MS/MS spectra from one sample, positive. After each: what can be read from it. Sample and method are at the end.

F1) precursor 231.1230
95.0492 = 0.171 [C6H7O+]
131.0860 = 0.161 [C10H11+]
137.0602 = 0.244 [C8H9O2+ (loss of C3H10O3)]
149.0964 = 0.164 [C10H13O+ (loss of CH6O4)]
159.0806 = 0.238 [C11H11O+ (loss of H8O4)]
164.9207 = 0.254
177.0913 = 1.000 [C11H13O2+ (loss of 3 H2O)]
178.0946 = 0.138
195.1020 = 0.332 [C11H15O3+ (loss of 2 H2O)]
213.1122 = 0.235 [C11H17O4+ (loss of H2O)]
-> C11H19O5+; most likely C11H18O5 as [M+H]+. No structure assigned. Elutes at 2.2 min.

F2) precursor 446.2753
59.0496 = 0.719 [C3H7O+]
69.0702 = 0.367 [C5H9+]
89.0598 = 0.195 [C4H9O2+]
125.0601 = 0.208 [C7H9O2+]
133.0863 = 0.128 [C6H13O3+]
143.0706 = 0.453 [C7H11O3+]
201.1128 = 0.218 [C10H17O4+]
229.1437 = 0.667 [C12H21O4+]
429.2489 = 1.000 [C22H37O8+ (loss of NH3)]
430.2518 = 0.294
-> C22H40NO8+; most likely C22H36O8 as [M+NH4]+. No structure assigned. Elutes at 5.4 min.

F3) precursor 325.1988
57.0703 = 0.014 [C4H9+]
97.0648 = 0.013 [C6H9O+]
97.1013 = 0.013 [C7H13+]
98.9842 = 0.133
125.0213 = 0.013 [C4H6NaO3+]
137.0578 = 0.017 [C6H10NaO2+]
174.9922 = 0.017
313.9526 = 0.013
318.8844 = 0.014
325.1987 = 1.000 [C16H30NaO5+ (precursor)]
-> C16H30NaO5+; most likely C16H30O5 as [M+Na]+. No structure assigned. Another ion of the same compound would help confirm this. Elutes at 4.9 min.

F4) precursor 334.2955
58.0656 = 0.032 [C3H8N+]
86.0602 = 0.032 [C4H8NO+]
88.0759 = 0.077 [C4H10NO+]
97.0649 = 0.041 [C6H9O+]
104.0707 = 0.046 [C4H10NO2+]
166.1075 = 0.049 [C6H16NO4+]
242.2479 = 0.305 [C15H32NO+ (loss of C3H8O3)]
243.2514 = 0.054
286.2736 = 0.115 [C17H36NO2+ (loss of CH4O2)]
334.2954 = 1.000 [C18H40NO4+ (precursor)]
-> C18H40NO4+; most likely C18H39NO4 as [M+H]+. No structure assigned. Likely class: Organonitrogen compounds. Elutes at 4.4 min.
Chance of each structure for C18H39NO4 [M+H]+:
  CCCCCCCCCCCC[N+]([O-])(CCO)CCOCCO (in silico) (0.12)
  3-[2,3-dihydroxypropyl(dodecyl)amino]propane-1,2-diol, CCCCCCCCCCCCN(CC(O)CO)CC(O)CO (0.11)
  something else (0.77)

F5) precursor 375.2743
69.0703 = 0.365 [C5H9+]
81.0701 = 0.114 [C6H9+]
90.9767 = 0.248
121.1015 = 0.253 [C9H13+]
139.1122 = 0.298 [C9H15O+]
185.1178 = 0.164 [C10H17O3+]
203.1284 = 0.448 [C10H19O4+]
271.1907 = 1.000 [C15H27O4+]
272.1944 = 0.159
357.2637 = 0.552 [C20H37O5+ (loss of H2O)]
-> C20H39O6+; most likely C20H38O6 as [M+H]+. No structure assigned. Likely class: Fatty Acyls. Elutes at 4.9 min.
Chance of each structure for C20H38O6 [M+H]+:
  bis(3-hydroxy-2,2-dimethylpropyl) decanedioate, CC(C)(CO)COC(=O)CCCCCCCCC(=O)OCC(C)(C)CO (0.33)
  bis(5-hydroxypentyl) decanedioate, O=C(CCCCCCCCC(=O)OCCCCCO)OCCCCCO (0.10)
  something else (0.57)

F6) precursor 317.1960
69.0702 = 0.499 [C5H9+]
81.0701 = 0.195 [C6H9+]
83.0857 = 0.168 [C6H11+]
95.0856 = 0.273 [C7H11+]
97.1013 = 0.175 [C7H13+]
107.0856 = 0.157 [C8H11+]
113.0600 = 0.206 [C6H9O2+]
129.0913 = 1.000 [C7H13O2+]
257.1747 = 0.198 [C14H25O4+ (loss of C2H4O2)]
299.1850 = 0.377 [C16H27O5+ (loss of H2O)]
-> C16H29O6+; most likely C16H28O6 as [M+H]+. No structure assigned. Likely class: Fatty Acyls. Elutes at 4.5 min.
Chance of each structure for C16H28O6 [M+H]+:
  CC(=O)OCC(C)(C)COC(=O)CCCCCCCC(=O)O (in silico) (0.21)
  something else (0.79)

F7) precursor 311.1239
84.0445 = 0.384 [C4H6NO+]
123.0443 = 0.207 [C7H7O2+]
130.0504 = 0.130 [C5H8NO3+]
136.0761 = 0.952 [C8H10NO+ tyrosine immonium]
147.0443 = 0.190 [C9H7O2+]
165.0549 = 1.000 [C9H9O3+ from *C(Cc1ccc(O)cc1)C(=O)O]
166.0582 = 0.108
180.0881 = 0.103
182.0816 = 0.812 [C9H12NO3+]
202.0866 = 0.105 [C12H12NO2+]
-> Level 2: Glutamyltyrosine | C14H18N2O6 | [M+H]+ | NC(CCC(O)=NC(Cc1ccc(O)cc1)C(=O)O)C(=O)O. Belongs to Organic acids and derivatives > Carboxylic acids and derivatives. Elutes at 0.6 min.

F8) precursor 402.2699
56.9703 = 0.060
87.0443 = 0.104 [C4H7O2+]
89.0598 = 1.000 [C4H9O2+]
91.8889 = 0.145
124.1568 = 0.062
133.0863 = 0.613 [C6H13O3+]
177.1124 = 0.182 [C8H17O4+]
179.0498 = 0.069
329.8645 = 0.080
400.4867 = 0.071
-> C17H40NO9+; most likely C17H36O9 as [M+NH4]+. No structure assigned. Likely class: Organooxygen compounds. Elutes at 2.5 min.
Chance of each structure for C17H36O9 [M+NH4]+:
  COCCOCCOCCOCCOCCOCCOCCOCCO (0.23)
  OCCOCCOCCOCCCOCCOCCOCCOCCO (in silico) (0.06)
  OCCOCCOCCCOCCOCCOCCOCCOCCO (in silico) (0.03)
  something else (0.68)

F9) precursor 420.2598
69.0702 = 0.107 [C5H9+]
80.9480 = 0.115
89.0598 = 0.273 [C4H9O2+]
90.9767 = 0.157
125.0964 = 0.113 [C8H13O+]
189.1126 = 0.153 [C9H17O4+]
215.1278 = 0.193 [C11H19O4+]
257.1748 = 1.000 [C14H25O4+]
258.1784 = 0.156
385.2220 = 0.153 [C20H33O7+ (loss of H2O + NH3)]
-> C20H38NO8+; most likely C20H34O8 as [M+NH4]+. No structure assigned. Elutes at 4.4 min.
Chance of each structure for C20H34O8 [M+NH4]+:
  CC(C)(COC(=O)CCCCCCCC(=O)O)COC(=O)CCCCC(=O)O (in silico) (0.21)
  something else (0.79)

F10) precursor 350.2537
69.0702 = 0.136 [C5H9+]
97.1013 = 0.188 [C7H13+]
125.0964 = 0.291 [C8H13O+]
171.1017 = 0.168 [C9H15O3+]
189.1125 = 0.247 [C9H17O4+]
229.1435 = 0.360
230.1468 = 0.055
257.1747 = 0.208 [C14H25O4+ (loss of C3H11NO2)]
315.2167 = 1.000 [C17H31O5+ (loss of H2O + NH3)]
316.2201 = 0.250
-> C17H36NO6+; most likely C17H32O6 as [M+NH4]+. No structure assigned. Likely class: Fatty Acyls. Elutes at 4.1 min.

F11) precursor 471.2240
60.0449 = 0.040
64.9779 = 0.037
120.0810 = 1.000 [C8H10N+]
121.0844 = 0.100
159.0762 = 0.056 [C6H11N2O3+]
177.0873 = 0.161 [C6H13N2O4+]
235.1081 = 0.030
267.1492 = 0.317 [C17H19N2O+]
268.1530 = 0.052
295.1438 = 0.115 [C18H19N2O2+]
-> C24H31N4O6+; most likely C24H30N4O6 as [M+H]+. No structure assigned. Likely class: Polypeptides. Elutes at 2.6 min.
Chance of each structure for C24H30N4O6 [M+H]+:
  CC(NC(=O)C(CO)NC(=O)C(Cc1ccccc1)NC(=O)C(N)Cc1ccccc1)C(=O)O (in silico) (0.21)
  something else (0.79)

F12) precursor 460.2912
69.0702 = 0.254 [C5H9+]
83.0856 = 0.191 [C6H11+]
111.0807 = 0.127 [C7H11O+]
143.0706 = 0.189 [C7H11O3+]
157.0861 = 0.220 [C8H13O3+]
175.0968 = 0.163 [C8H15O4+]
215.1277 = 0.327 [C11H19O4+]
229.1434 = 0.248 [C12H21O4+]
443.2640 = 1.000 [C23H39O8+ (loss of NH3)]
444.2665 = 0.182
-> C23H42NO8+; most likely C23H38O8 as [M+NH4]+. No structure assigned. Elutes at 5.6 min.

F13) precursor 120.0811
91.0543 = 0.020 [C7H7+ (loss of CH3N)]
93.0700 = 0.072 [C7H9+ (loss of HCN)]
95.0493 = 0.007
103.0544 = 0.217 [C8H7+ (loss of NH3)]
104.0578 = 0.020
120.0811 = 1.000 [C8H10N+ (precursor)]
-> Ion formula C8H10N+; adduct and structure open. Elutes at 0.5 min.

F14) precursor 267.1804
59.0497 = 0.494 [C3H7O+]
87.0441 = 0.031 [C4H7O2+]
89.0598 = 1.000 [C4H9O2+]
90.0632 = 0.045
101.0597 = 0.035 [C5H9O2+]
103.0755 = 0.167 [C5H11O2+]
133.0863 = 0.264 [C6H13O3+]
147.1016 = 0.072 [C7H15O3+]
151.0969 = 0.032
181.0176 = 0.043
-> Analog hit: 2,5,8,11,14-Pentaoxahexadecan-16-ol | COCCOCCOCCOCCOCCO | [M+H]+ | delta +14.0157 | +CH2. Ion C12H27O6+, neutral C12H26O6. The scaffold is a hypothesis. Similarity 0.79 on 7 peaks. Elutes at 2.3 min.

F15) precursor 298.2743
56.0500 = 0.120 [C3H6N+]
69.0702 = 0.169 [C5H9+]
81.0700 = 0.151 [C6H9+]
95.0855 = 0.165 [C7H11+]
98.0602 = 0.141 [C5H8NO+]
109.1015 = 0.088 [C8H13+]
227.0705 = 0.162
250.2529 = 0.096 [C17H32N+ (loss of CH4O2)]
280.2636 = 1.000 [C18H34NO+ (loss of H2O)]
281.2668 = 0.260
-> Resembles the [M+H]+ spectrum of SPB 17:1;O2 (m/z 286.2741); the precursor differs by +C. Formula C18H35NO2, [M+H]+. Treat the relationship as a lead only. Elutes at 4.7 min.

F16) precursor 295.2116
57.0339 = 0.051 [C3H5O+]
59.0496 = 1.000 [C3H7O+]
60.0529 = 0.042
80.9480 = 0.049
90.9767 = 0.427
91.8892 = 0.119
101.0599 = 0.092 [C5H9O2+]
103.0754 = 0.470 [C5H11O2+]
158.9640 = 0.177
161.1174 = 0.069 [C8H17O3+]
-> C14H31O6+; most likely C14H30O6 as [M+H]+. No structure assigned. Likely class: Organooxygen compounds. Elutes at 2.8 min.

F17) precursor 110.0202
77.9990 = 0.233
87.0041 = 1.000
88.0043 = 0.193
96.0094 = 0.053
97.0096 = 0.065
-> No annotation. Elutes at 5.0 min.

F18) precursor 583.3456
59.0497 = 0.077 [C3H7O+]
97.1013 = 0.101 [C7H13+]
125.0964 = 0.167 [C8H13O+]
189.1125 = 0.082 [C9H17O4+]
229.1435 = 0.080 [C12H21O4+]
269.1360 = 0.359 [C12H22NaO5+]
297.1674 = 0.377 [C14H26NaO5+]
298.1710 = 0.075
337.1988 = 0.124 [C17H30NaO5+]
583.3455 = 1.000 [C29H52NaO10+ (precursor)]
-> C29H52NaO10+; most likely C29H52O10 as [M+Na]+. No structure assigned. Elutes at 5.3 min.

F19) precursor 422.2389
69.0702 = 0.446 [C5H9+]
85.0286 = 0.322 [C4H5O2+]
125.0965 = 0.398 [C8H13O+]
171.1018 = 0.511 [C9H15O3+]
173.0812 = 0.390 [C8H13O4+]
189.1127 = 0.573 [C9H17O4+]
199.0970 = 0.403 [C10H15O4+]
257.1748 = 0.955 [C14H25O4+]
369.1914 = 0.377 [C19H29O7+ (loss of 2 H2O + NH3)]
387.2014 = 1.000 [C19H31O8+ (loss of H2O + NH3)]
-> C19H36NO9+; most likely C19H32O9 as [M+NH4]+. No structure assigned. Elutes at 3.8 min.

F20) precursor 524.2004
84.0446 = 0.174 [C4H6NO+]
120.0811 = 0.698 [C8H10N+]
124.0396 = 0.190 [C6H6NO2+]
127.0506 = 0.268 [C5H7N2O2+]
141.0663 = 0.744 [C6H9N2O2+]
159.0765 = 0.740 [C6H11N2O3+]
166.0865 = 1.000 [C9H12NO2+]
167.0898 = 0.164
173.0561 = 0.149 [C6H9N2O4+]
187.0719 = 0.746 [C7H11N2O4+]
-> C22H30N5O10+; most likely C22H29N5O10 as [M+H]+. No structure assigned. Likely class: Polypeptides. Elutes at 2.0 min.

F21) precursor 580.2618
88.0395 = 0.200 [C3H6NO2+]
120.0810 = 1.000 [C8H10N+]
121.0843 = 0.060
169.0609 = 0.149 [C7H9N2O3+]
235.1080 = 0.129 [C12H15N2O3+]
263.1026 = 0.058 [C13H15N2O4+]
279.1702 = 0.084 [C15H23N2O3+]
284.0880 = 0.122 [C11H14N3O6+]
302.0985 = 0.078 [C11H16N3O7+]
403.1616 = 0.096
-> C26H38N5O10+; most likely C26H37N5O10 as [M+H]+. No structure assigned. Likely class: Polypeptides. Elutes at 2.8 min.
Chance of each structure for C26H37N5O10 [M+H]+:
  CC(C)CC(NC(=O)C(Cc1ccccc1)NC(=O)C(CC(=O)O)NC(=O)CNC(=O)C(N)CCC(=O)O)C(=O)O (in silico) (0.06)
  CCC(C)C(NC(=O)C(Cc1ccccc1)NC(=O)C(CC(=O)O)NC(=O)CNC(=O)C(N)CCC(=O)O)C(=O)O (in silico) (0.04)
  something else (0.90)

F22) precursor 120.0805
61.0401 = 0.028
73.0844 = 0.016
74.0603 = 0.016
91.0543 = 0.021 [C7H7+ (loss of CH3N)]
91.8897 = 0.013
93.0699 = 0.073 [C7H9+ (loss of HCN)]
97.0077 = 0.017
103.0544 = 0.229 [C8H7+ (loss of NH3)]
104.0577 = 0.016
120.0811 = 1.000 [C8H10N+ (precursor)]
-> Ion formula C8H10N+; adduct and structure open. Elutes at 2.7 min.

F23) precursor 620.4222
59.0497 = 0.219 [C3H7O+]
87.0443 = 0.117 [C4H7O2+]
89.0598 = 1.000 [C4H9O2+]
101.0599 = 0.099 [C5H9O2+]
103.0755 = 0.154 [C5H11O2+]
133.0863 = 0.538 [C6H13O3+]
147.1018 = 0.093 [C7H15O3+]
177.1124 = 0.106 [C8H17O4+]
191.1282 = 0.074 [C9H19O4+]
398.1459 = 0.044
-> C28H62NO13+; most likely C28H58O13 as [M+NH4]+. No structure assigned. Likely class: Organooxygen compounds. Elutes at 3.2 min.

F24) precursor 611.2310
60.0449 = 0.233 [C2H6NO+]
84.0445 = 0.250 [C4H6NO+]
88.0394 = 0.194 [C3H6NO2+]
102.0550 = 1.000 [C4H8NO2+]
117.0660 = 0.447 [C4H9N2O2+]
120.0811 = 0.637 [C8H10N+]
145.0611 = 0.918 [C5H9N2O3+]
166.0865 = 0.898 [C9H12NO2+]
187.0720 = 0.528 [C7H11N2O4+]
274.1031 = 0.265 [C10H16N3O6+]
-> C25H35N6O12+; most likely C25H34N6O12 as [M+H]+. No structure assigned. Likely class: Polypeptides. Elutes at 2.1 min.

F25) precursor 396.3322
57.0704 = 0.188 [C4H9+]
59.0496 = 0.178 [C3H7O+]
71.0859 = 0.158 [C5H11+]
74.0967 = 0.137
85.0285 = 0.148 [C4H5O2+]
85.1012 = 0.326 [C6H13+]
89.0598 = 1.000 [C4H9O2+]
133.0862 = 0.530 [C6H13O3+]
239.1489 = 0.155 [C10H23O6+]
379.3074 = 0.233
-> C20H46NO6+; most likely C20H42O6 as [M+NH4]+. No structure assigned. Likely class: Organooxygen compounds. Elutes at 5.3 min.
Chance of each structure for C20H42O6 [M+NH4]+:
  2-[2-[2-[2-(2-decoxyethoxy)ethoxy]ethoxy]ethoxy]ethanol, CCCCCCCCCCOCCOCCOCCOCCOCCO (0.52)
  CCCCC(C)CCCCOCCOCCOCCOCCOCCO (0.06)
  CCCCCCC(C)CCOCCOCCOCCOCCOCCO (0.05)
  CC(C)CCCCCCCOCCOCCOCCOCCOCCO (0.04)
  CCCCCC(C)CCCOCCOCCOCCOCCOCCO (0.04)
  something else (0.29)

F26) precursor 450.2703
59.0496 = 0.210 [C3H7O+]
87.0442 = 0.210 [C4H7O2+]
89.0598 = 0.210 [C4H9O2+]
111.0443 = 0.256 [C6H7O2+]
125.0963 = 0.195 [C8H13O+]
187.0969 = 0.549 [C9H15O4+]
215.1281 = 0.599 [C11H19O4+]
229.1437 = 1.000 [C12H21O4+]
287.1851 = 0.342 [C15H27O5+]
415.2329 = 0.620 [C21H35O8+ (loss of H2O + NH3)]
-> C21H40NO9+; most likely C21H36O9 as [M+NH4]+. No structure assigned. Elutes at 4.2 min.

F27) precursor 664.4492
59.0497 = 0.167 [C3H7O+]
87.0444 = 0.118 [C4H7O2+]
89.0598 = 1.000 [C4H9O2+]
103.0757 = 0.118 [C5H11O2+]
116.8623 = 0.045
133.0863 = 0.512 [C6H13O3+]
177.1128 = 0.103 [C8H17O4+]
191.1288 = 0.049 [C9H19O4+]
305.2646 = 0.049
355.8574 = 0.046
-> C30H66NO14+; most likely C30H62O14 as [M+NH4]+. No structure assigned. Likely class: Organooxygen compounds. Elutes at 3.3 min.

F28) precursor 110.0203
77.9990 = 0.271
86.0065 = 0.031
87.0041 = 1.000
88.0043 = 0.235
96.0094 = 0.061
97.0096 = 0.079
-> Unassigned. Elutes at 5.4 min.

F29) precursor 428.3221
57.0340 = 0.055 [C3H5O+]
59.0496 = 1.000 [C3H7O+]
89.0598 = 0.174 [C4H9O2+]
101.0599 = 0.087 [C5H9O2+]
103.0755 = 0.482 [C5H11O2+]
117.0549 = 0.173 [C5H9O3+]
117.0911 = 0.058 [C6H13O2+]
131.0707 = 0.102 [C6H11O3+]
133.0862 = 0.101 [C6H13O3+]
161.1174 = 0.162 [C8H17O3+]
-> C20H46NO8+; most likely C20H42O8 as [M+NH4]+. No structure assigned. Likely class: Organooxygen compounds. Elutes at 3.4 min.
Chance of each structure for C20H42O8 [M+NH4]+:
  CC(O)COC(C)COC(C)COC(C)COC(C)COC(C)COCCO (in silico) (0.13)
  CC(CO)OCC(C)OCC(C)OCC(C)OCC(C)OCC(C)OCCO (in silico) (0.04)
  something else (0.83)

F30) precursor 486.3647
55.0547 = 0.169 [C4H7+]
57.0704 = 0.214 [C4H9+]
59.0496 = 0.497 [C3H7O+]
89.0598 = 1.000 [C4H9O2+]
101.0962 = 0.245 [C6H13O+]
103.0754 = 0.207 [C5H11O2+]
133.0863 = 0.179 [C6H13O3+]
145.1226 = 0.269 [C8H17O2+]
159.1380 = 0.124 [C9H19O2+]
203.1642 = 0.125 [C11H23O3+]
-> C23H52NO9+; most likely C23H48O9 as [M+NH4]+. No structure assigned. Likely class: Organooxygen compounds. Elutes at 4.0 min.

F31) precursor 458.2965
59.0496 = 0.186 [C3H7O+]
87.0443 = 0.087 [C4H7O2+]
89.0598 = 0.111 [C4H9O2+]
103.0391 = 0.642 [C4H7O3+]
103.0754 = 0.088 [C5H11O2+]
117.0548 = 0.111 [C5H9O3+]
141.0185 = 0.083 [C6H5O4+]
151.0756 = 1.000 [C9H11O2+]
247.1334 = 0.228 [C15H19O3+]
265.1436 = 0.169
-> C20H44NO10+; most likely C20H40O10 as [M+NH4]+. No structure assigned. Likely class: Carboxylic acids and derivatives. Elutes at 3.1 min.
Chance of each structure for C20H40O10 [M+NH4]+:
  COC(=O)COCCOCCOCCOCCOCCOCCOCCOC(C)C (0.16)
  CC(C)(C)OC(=O)COCCOCCOCCOCCOCCOCCOCCO (0.09)
  COCCOCCOCCOCCOCCOCCOCCOCC(=O)OC(C)C (in silico) (0.07)
  something else (0.68)

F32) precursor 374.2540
69.0702 = 0.260 [C5H9+]
90.9768 = 0.285
97.1013 = 0.128 [C7H13+]
125.0964 = 0.194 [C8H13O+]
143.1071 = 0.091 [C8H15O2+]
189.1128 = 0.115 [C9H17O4+]
257.1748 = 1.000 [C14H25O4+]
258.1783 = 0.135
357.2274 = 0.467 [C19H33O6+ (loss of NH3)]
358.2314 = 0.122
-> C19H36NO6+; most likely C19H32O6 as [M+NH4]+. No structure assigned. Elutes at 5.4 min.

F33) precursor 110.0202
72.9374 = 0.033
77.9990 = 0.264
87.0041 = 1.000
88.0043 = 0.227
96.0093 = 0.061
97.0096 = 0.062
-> Unknown. Elutes at 5.2 min.

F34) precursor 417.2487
59.0608 = 0.197
89.0597 = 0.139 [C4H9O2+]
97.1013 = 0.187 [C7H13+]
125.0963 = 0.306 [C8H13O+]
137.0964 = 0.089 [C9H13O+]
171.1018 = 0.164 [C9H15O3+]
189.1125 = 0.148 [C9H17O4+]
229.1436 = 1.000 [C12H21O4+]
230.1468 = 0.163
399.2372 = 0.106
-> C21H37O8+; most likely C21H36O8 as [M+H]+. No structure assigned. Elutes at 4.6 min.
Chance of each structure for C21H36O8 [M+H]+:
  9-[2-(8-carboxyoctanoyloxy)propoxy]-9-oxononanoic acid, CC(COC(=O)CCCCCCCC(=O)O)OC(=O)CCCCCCCC(=O)O (0.22)
  O=C(O)CCCCCCCC(=O)OCCCOC(=O)CCCCCCCC(=O)O (in silico) (0.07)
  something else (0.71)

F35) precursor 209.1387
59.0496 = 0.402 [C3H7O+]
80.9480 = 0.168
89.0598 = 1.000 [C4H9O2+]
103.0755 = 0.094 [C5H11O2+]
124.0761 = 0.108
129.0187 = 0.149
133.0863 = 0.272 [C6H13O3+ (loss of C3H8O2)]
151.0968 = 0.115 [C6H15O4+ (loss of C3H6O)]
157.0132 = 0.097
167.9772 = 0.093
-> C9H21O5+; most likely C9H20O5 as [M+H]+. No structure assigned. Likely class: Organooxygen compounds. Elutes at 1.0 min.
Chance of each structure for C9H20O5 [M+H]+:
  2-[2-[2-(2-hydroxyethoxy)ethoxy]ethoxy]propan-1-ol, CC(CO)OCCOCCOCCO (in silico) (0.16)
  COCCOCCOCCOCCO (0.06)
  something else (0.78)

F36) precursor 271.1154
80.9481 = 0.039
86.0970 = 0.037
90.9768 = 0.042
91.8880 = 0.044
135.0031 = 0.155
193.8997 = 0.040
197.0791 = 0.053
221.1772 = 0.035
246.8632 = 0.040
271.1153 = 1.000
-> No confident match or formula. Elutes at 2.4 min.

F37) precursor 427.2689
69.0702 = 0.480 [C5H9+]
83.0857 = 0.193 [C6H11+]
97.1013 = 0.860 [C7H13+]
107.0858 = 0.205 [C8H11+]
125.0964 = 1.000 [C8H13O+]
171.1018 = 0.339 [C9H15O3+]
189.1126 = 0.952 [C9H17O4+]
239.1641 = 0.189 [C14H23O3+]
257.1749 = 0.344 [C14H25O4+]
427.2696 = 0.534 [C23H39O7+ (precursor)]
-> Best ion formula, uncertain: C23H39O7+. Elutes at 4.9 min.

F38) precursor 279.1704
59.0496 = 0.102
86.0965 = 1.000 [C5H12N+]
89.0598 = 0.214
120.0810 = 0.731 [C8H10N+]
124.0871 = 0.108
144.0657 = 0.141
149.0236 = 0.065 [C8H5O3+]
166.0864 = 0.100 [C9H12NO2+]
204.0440 = 0.177
279.1702 = 0.071 [C15H23N2O3+ (precursor)]
-> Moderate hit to H-Leu-Phe-OH, CC(C)CC(N)C(=O)NC(Cc1ccccc1)C(=O)O; C15H22N2O3 as [M+H]+. The formula is firmer than the structure. Class: Organic acids and derivatives / Carboxylic acids and derivatives. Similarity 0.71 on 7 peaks. Elutes at 2.6 min.

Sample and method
Sample origin: Homo sapiens
Instrument: Q Exactive
Study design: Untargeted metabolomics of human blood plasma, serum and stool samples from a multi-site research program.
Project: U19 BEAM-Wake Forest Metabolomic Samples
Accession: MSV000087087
